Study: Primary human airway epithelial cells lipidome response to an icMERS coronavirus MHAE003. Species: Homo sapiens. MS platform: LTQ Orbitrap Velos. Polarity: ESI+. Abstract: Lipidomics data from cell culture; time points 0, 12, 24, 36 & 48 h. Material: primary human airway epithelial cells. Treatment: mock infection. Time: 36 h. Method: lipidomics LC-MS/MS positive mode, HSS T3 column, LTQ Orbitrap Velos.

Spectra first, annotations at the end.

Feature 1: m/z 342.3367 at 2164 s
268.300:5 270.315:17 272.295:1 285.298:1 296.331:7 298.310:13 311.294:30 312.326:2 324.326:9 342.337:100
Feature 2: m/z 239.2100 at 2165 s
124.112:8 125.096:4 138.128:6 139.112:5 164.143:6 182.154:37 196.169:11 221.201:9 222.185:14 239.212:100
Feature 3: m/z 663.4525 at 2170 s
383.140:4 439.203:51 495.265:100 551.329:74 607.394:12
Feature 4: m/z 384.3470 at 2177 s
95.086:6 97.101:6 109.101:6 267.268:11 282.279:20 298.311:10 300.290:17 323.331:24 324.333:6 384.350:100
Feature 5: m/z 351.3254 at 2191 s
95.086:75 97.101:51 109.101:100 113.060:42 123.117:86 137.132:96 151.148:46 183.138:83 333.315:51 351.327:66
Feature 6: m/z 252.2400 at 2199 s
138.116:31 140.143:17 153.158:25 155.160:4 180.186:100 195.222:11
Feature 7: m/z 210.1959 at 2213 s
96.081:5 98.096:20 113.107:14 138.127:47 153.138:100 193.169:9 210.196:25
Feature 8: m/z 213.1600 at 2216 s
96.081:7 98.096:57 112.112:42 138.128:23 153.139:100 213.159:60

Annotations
1 (342.3367): Ion formula C21H44NO2+; adduct and structure open. Class: Fatty Acyls. (p = 1.00).
Peaks:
  342.337 = C21H44NO2+ precursor
  324.326 = C21H42NO+ loss of H2O
  312.326 = C20H42NO+ loss of CH2O
  311.294 = C20H39O2+ loss of CH5N
  298.310 = C19H40NO+ loss of C2H4O
  296.331 = C20H42N+ loss of CH2O2
  272.295 = C17H38NO+ loss of C4H6O
  270.315 = C18H40N+ loss of C3H4O2
  268.300 = C18H38N+ loss of C3H6O2
2 (239.2100): Ion formula C14H27N2O+; adduct and structure open.
Peaks:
  239.212 = C14H27N2O+ precursor
  222.185 = C14H24NO+ loss of NH3
  221.201 = C14H25N2+ loss of H2O
  196.169 = C12H22NO+ loss of C2H5N
  182.154 = C11H20NO+ loss of C3H7N
  164.143 = C11H18N+ loss of C3H9NO
  139.112 = C9H15O+ loss of C5H12N2
  138.128 = C9H16N+ loss of C5H11NO
  125.096 = C8H13O+ loss of C6H14N2
  124.112 = C8H14N+ loss of C6H13NO
3 (663.4525): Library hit: Tris(2,4-di-tert-butylphenyl)phosphate; C42H63O4P; [M+H]+; CC(C)(C)c1ccc(OP(=O)(Oc2ccc(C(C)(C)C)cc2C(C)(C)C)Oc2ccc(C(C)(C)C)cc2C(C)(C)C)c(C(C)(C)C)c1. Compound class: Organic acids and derivatives > Organic phosphoric acids and derivatives.
Peaks:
  607.394 = C38H56O4P+ loss of C4H8
  551.329 = C34H48O4P+ loss of C8H16
  495.265 = C30H40O4P+ loss of C12H24
  439.203 = C26H32O4P+
  383.140 = C22H24O4P+
4 (384.3470): Likely formula C23H45NO3 ([M+H]+, ion C23H46NO3+).
Peaks:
  384.350 = C23H46NO3+ precursor
  323.331 = C22H43O+ loss of CH3NO2
  300.290 = C18H38NO2+ loss of C5H8O
  298.311 = C19H40NO+ loss of C4H6O2
  282.279 = C18H36NO+ loss of C5H10O2
  267.268 = C18H35O+ loss of C5H11NO2
  109.101 = C8H13+
  97.101 = C7H13+
  95.086 = C7H11+
5 (351.3254): Ion formula C23H43O2+; adduct and structure open.
Peaks:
  351.327 = C23H43O2+ precursor
  333.315 = C23H41O+ loss of H2O
  183.138 = C11H19O2+ loss of C12H24
  151.148 = C11H19+
  137.132 = C10H17+
  123.117 = C9H15+
  113.060 = C6H9O2+
  109.101 = C8H13+
  97.101 = C7H13+
  95.086 = C7H11+
6 (252.2400): No confident match or formula.
7 (210.1959): Likely formula C12H23N3 ([M+H]+, ion C12H24N3+). (p = 0.85).
Peaks:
  210.196 = C12H24N3+ precursor
  193.169 = C12H21N2+ loss of NH3
  153.138 = C9H17N2+ loss of C3H7N
  138.127 = C9H16N+ loss of C3H8N2
  113.107 = C6H13N2+ loss of C6H11N
  98.096 = C6H12N+ loss of C6H12N2
  96.081 = C6H10N+ loss of C6H14N2
8 (213.1600): Likely formula C11H20N2O2 ([M+H]+, ion C11H21N2O2+). (p = 0.90).
Peaks:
  213.159 = C11H21N2O2+ precursor
  153.139 = C9H17N2+ loss of C2H4O2
  138.128 = C9H16N+ loss of C2H5NO2
  112.112 = C7H14N+ loss of C4H7NO2
  98.096 = C6H12N+ loss of C5H9NO2
  96.081 = C6H10N+ loss of C5H11NO2
